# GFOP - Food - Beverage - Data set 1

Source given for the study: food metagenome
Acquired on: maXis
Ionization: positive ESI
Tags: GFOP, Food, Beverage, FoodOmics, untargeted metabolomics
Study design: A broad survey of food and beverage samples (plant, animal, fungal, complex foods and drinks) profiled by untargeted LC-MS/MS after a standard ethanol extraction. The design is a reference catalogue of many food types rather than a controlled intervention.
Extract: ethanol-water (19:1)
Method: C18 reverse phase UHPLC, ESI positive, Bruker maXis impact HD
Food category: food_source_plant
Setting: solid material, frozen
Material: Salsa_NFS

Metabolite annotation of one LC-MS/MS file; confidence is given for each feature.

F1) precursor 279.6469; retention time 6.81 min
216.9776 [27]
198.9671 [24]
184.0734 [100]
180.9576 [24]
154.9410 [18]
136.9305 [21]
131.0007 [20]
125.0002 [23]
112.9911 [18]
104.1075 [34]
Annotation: Unknown.

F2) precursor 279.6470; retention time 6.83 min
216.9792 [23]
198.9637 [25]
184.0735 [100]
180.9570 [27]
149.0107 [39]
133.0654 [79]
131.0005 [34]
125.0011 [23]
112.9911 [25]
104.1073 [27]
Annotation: Unknown.

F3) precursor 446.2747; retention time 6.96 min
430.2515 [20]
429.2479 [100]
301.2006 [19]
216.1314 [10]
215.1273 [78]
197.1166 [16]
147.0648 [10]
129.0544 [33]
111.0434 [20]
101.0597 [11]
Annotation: Ion formula C22H40NO8+; adduct and structure open. Estimated probability 1.00.
Peak formulas, by exact mass: 101.0597 C5H9O2+ | 111.0434 C6H7O2+ | 129.0544 C6H9O3+ | 147.0648 C6H11O4+ | 197.1166 C11H17O3+ | 215.1273 C11H19O4+ | 301.2006 C16H29O5+ | 429.2479 C22H37O8+

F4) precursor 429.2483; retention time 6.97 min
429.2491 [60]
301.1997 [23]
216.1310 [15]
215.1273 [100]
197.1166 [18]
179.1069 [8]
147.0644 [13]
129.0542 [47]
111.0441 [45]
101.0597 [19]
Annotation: Ion formula C22H37O8+; adduct and structure open. Estimated probability 0.99.
Peak formulas, by exact mass: 101.0597 C5H9O2+ | 111.0441 C6H7O2+ | 129.0542 C6H9O3+ | 147.0644 C6H11O4+ | 179.1069 C11H15O2+ | 197.1166 C11H17O3+ | 215.1273 C11H19O4+ | 301.1997 C16H29O5+ | 429.2491 precursor

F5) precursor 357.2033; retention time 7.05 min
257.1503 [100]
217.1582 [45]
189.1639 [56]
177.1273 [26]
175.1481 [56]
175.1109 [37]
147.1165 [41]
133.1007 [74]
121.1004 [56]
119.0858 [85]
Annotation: C20H30NaO4+; most likely C20H30O4 as [M+Na]+. No structure assigned. Estimated probability 0.90.
Chance of each structure for C20H30O4 [M+Na]+: Crispanone, CC=C(C)C(=O)OC1C=C(C)CCC2(O)C(C(C)C)CC(=O)C12C, p=0.18 | Lapidine, CC=C(C)C(=O)OC1CC(C)=CC(=O)C2(C)CCC(O)(C(C)C)C12, p=0.09 | not listed, p=0.73
Peak formulas, by exact mass: 119.0858 C9H11+ | 121.1004 C9H13+ | 133.1007 C10H13+ | 147.1165 C11H15+ | 175.1109 C12H15O+ | 175.1481 C13H19+ | 177.1273 C12H17O+ | 189.1639 C14H21+ | 217.1582 C15H21O+ | 257.1503 C15H22NaO2+

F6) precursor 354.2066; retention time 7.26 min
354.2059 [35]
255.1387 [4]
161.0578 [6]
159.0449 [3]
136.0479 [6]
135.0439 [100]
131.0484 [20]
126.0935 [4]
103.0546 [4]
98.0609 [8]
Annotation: Ion formula C22H28NO3+; adduct and structure open. Class: Benzodioxoles. Estimated probability 1.00.
Peak formulas, by exact mass: 131.0484 C9H7O+ | 135.0439 C8H7O2+ | 354.2059 precursor

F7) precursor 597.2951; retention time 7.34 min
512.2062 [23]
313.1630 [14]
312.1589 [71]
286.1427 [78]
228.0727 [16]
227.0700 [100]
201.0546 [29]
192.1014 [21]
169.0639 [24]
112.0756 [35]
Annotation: C36H41N2O6+; most likely C36H40N2O6 as [M+H]+. No structure assigned. Class: Benzodioxoles. Estimated probability 0.98.
Chance of each structure for C36H40N2O6 [M+H]+: O=C(C1C=CC(C=Cc2ccc3c(c2)OCO3)C(C=Cc2ccc3c(c2)OCO3)C1C(=O)N1CCCCC1)N1CCCCC1, p=0.07 | Pipercyclobutanamide B, O=C(C=CC1C(C=CC=Cc2ccc3c(c2)OCO3)C(C(=O)N2CCCCC2)C1c1ccc2c(c1)OCO2)N1CCCCC1, p=0.05 | O=C(C=CC1C(C=Cc2ccc3c(c2)OCO3)C(C=Cc2ccc3c(c2)OCO3)C1C(=O)N1CCCCC1)N1CCCCC1, p=0.04 | O=C(C=CC1C(C=Cc2ccc3c(c2)OCO3)C(C=CC(=O)N2CCCCC2)C1c1ccc2c(c1)OCO2)N1CCCCC1 (in silico), p=0.04 | not listed, p=0.80
Peak formulas, by exact mass: 112.0756 C6H10NO+ | 169.0639 C12H9O+ | 192.1014 C11H14NO2+ | 201.0546 C12H9O3+ | 227.0700 C14H11O3+ | 286.1427 C17H20NO3+ | 312.1589 C19H22NO3+ | 512.2062 C31H30NO6+

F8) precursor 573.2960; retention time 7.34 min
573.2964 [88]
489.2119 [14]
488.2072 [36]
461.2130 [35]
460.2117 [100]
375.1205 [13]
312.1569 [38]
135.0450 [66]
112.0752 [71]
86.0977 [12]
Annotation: C34H41N2O6+; most likely C34H40N2O6 as [M+H]+. No structure assigned. Class: Benzodioxoles. Estimated probability 0.98.
Chance of each structure for C34H40N2O6 [M+H]+: O=C(C1C=CC(c2ccc3c(c2)OCO3)C(C(=O)N2CCCCC2)C1CCc1ccc2c(c1)OCO2)N1CCCCC1, p=0.27 | O=C(C=CC1C(CCc2ccc3c(c2)OCO3)C(C(=O)N2CCCCC2)C1c1ccc2c(c1)OCO2)N1CCCCC1, p=0.06 | O=C(C1C=CC(c2ccc3c(c2)OCO3)C(CCc2ccc3c(c2)OCO3)C1C(=O)N1CCCCC1)N1CCCCC1 (in silico), p=0.05 | not listed, p=0.62
Peak formulas, by exact mass: 112.0752 C6H10NO+ | 312.1569 C16H24O6+• | 460.2117 C28H30NO5+ | 488.2072 C29H30NO6+ | 573.2964 precursor

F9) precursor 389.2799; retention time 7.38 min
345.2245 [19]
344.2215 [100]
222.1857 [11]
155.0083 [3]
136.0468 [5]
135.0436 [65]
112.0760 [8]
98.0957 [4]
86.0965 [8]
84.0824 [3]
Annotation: C23H37N2O3+; most likely C23H33NO3 as [M+NH4]+. No structure assigned. Class: Benzodioxoles. Estimated probability 0.91.
Chance of each structure for C23H33NO3 [M+NH4]+: 11-(1,3-benzodioxol-5-yl)-1-piperidin-1-ylundec-10-en-1-one, O=C(CCCCCCCCC=Cc1ccc2c(c1)OCO2)N1CCCCC1 (in silico), p=0.21 | not listed, p=0.79
Peak formulas, by exact mass: 86.0965 C5H12N+ | 112.0760 C6H10NO+ | 135.0436 C8H7O2+ | 222.1857 C14H24NO+ | 344.2215 C21H30NO3+

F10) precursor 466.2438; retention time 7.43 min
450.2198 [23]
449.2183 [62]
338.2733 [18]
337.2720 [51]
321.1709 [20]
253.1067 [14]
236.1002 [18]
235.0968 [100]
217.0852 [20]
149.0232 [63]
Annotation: C24H36NO8+; most likely C24H32O8 as [M+NH4]+. No structure assigned. Estimated probability 0.94.
Peak formulas, by exact mass: 149.0232 C8H5O3+ | 217.0852 C13H13O3+ | 235.0968 C13H15O4+ | 253.1067 C13H17O5+ | 321.1709 C21H23NO2+•

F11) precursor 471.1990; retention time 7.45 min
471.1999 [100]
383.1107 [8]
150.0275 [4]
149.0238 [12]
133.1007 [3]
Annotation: Ion formula C24H32NaO8+; adduct and structure open. Estimated probability 0.97.
Peak formulas, by exact mass: 133.1007 C10H13+ | 149.0238 C8H5O3+ | 383.1107 C19H20NaO7+ | 471.1999 precursor

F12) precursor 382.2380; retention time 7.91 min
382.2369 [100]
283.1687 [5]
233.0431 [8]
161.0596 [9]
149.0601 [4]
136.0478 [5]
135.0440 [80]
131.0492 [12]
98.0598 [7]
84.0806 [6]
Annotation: Ion formula C24H32NO3+; adduct and structure open. Class: Benzodioxoles. Estimated probability 1.00.
Peak formulas, by exact mass: 84.0806 C5H10N+ | 98.0598 C5H8NO+ | 131.0492 C9H7O+ | 135.0440 C8H7O2+ | 149.0601 C9H9O2+ | 161.0596 C10H9O2+ | 283.1687 C19H23O2+ | 382.2369 precursor

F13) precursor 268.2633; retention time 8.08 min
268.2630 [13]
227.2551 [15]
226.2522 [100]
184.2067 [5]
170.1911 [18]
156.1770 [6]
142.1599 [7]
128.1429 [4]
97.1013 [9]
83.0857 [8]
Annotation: Ion formula C17H34NO+; adduct and structure open. Estimated probability 0.98.
Chance of each structure for C17H33NO [M+H]+: CCCCC=CCCCCCCCCCNC(C)=O (in silico), p=0.10 | not listed, p=0.90
Peak formulas, by exact mass: 83.0857 C6H11+ | 97.1013 C7H13+ | 170.1911 C11H24N+ | 184.2067 C12H26N+ | 226.2522 C15H32N+ | 268.2630 precursor

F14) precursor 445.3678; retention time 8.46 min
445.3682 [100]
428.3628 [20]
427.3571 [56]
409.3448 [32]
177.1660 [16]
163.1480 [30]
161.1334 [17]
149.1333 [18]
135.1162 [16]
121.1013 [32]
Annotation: Ion formula C29H49O3+; adduct and structure open. Class: Steroids and steroid derivatives. Estimated probability 0.99.
Peak formulas, by exact mass: 121.1013 C9H13+ | 135.1162 C10H15+ | 149.1333 C11H17+ | 163.1480 C12H19+ | 409.3448 C29H45O+ | 427.3571 C29H47O2+ | 445.3682 precursor

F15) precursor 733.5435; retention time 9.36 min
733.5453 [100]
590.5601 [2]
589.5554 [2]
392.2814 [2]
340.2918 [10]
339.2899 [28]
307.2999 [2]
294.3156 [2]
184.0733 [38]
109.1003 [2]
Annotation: Not annotated.

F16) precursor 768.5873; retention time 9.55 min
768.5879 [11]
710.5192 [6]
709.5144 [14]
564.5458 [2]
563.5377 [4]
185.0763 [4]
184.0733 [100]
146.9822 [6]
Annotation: Unknown.

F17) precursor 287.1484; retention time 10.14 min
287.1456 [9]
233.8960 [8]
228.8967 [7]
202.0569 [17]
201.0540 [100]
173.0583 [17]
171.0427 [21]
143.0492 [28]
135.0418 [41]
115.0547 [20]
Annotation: Unknown.

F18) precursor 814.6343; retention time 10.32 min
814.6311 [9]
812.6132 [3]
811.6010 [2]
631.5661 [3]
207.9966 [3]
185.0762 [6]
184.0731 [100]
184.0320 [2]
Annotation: phosphatidylcholine; PC 38:2; C46H88NO8P; [M+H]+.
Peak formulas, by exact mass: 184.0731 C5H15NO4P+ | 814.6311 precursor

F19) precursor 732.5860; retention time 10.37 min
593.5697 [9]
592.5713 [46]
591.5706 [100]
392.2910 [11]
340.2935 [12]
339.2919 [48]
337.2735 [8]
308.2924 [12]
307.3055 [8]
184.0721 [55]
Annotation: Ion formula C41H83NO7P+; adduct and structure open. Class: Glycerophospholipids. Estimated probability 0.98.
Peak formulas, by exact mass: 184.0721 C9H12O4+• | 337.2735 C21H37O3+ | 339.2919 C24H37N+• | 392.2910 C20H43NO4P+ | 591.5706 C39H75O3+
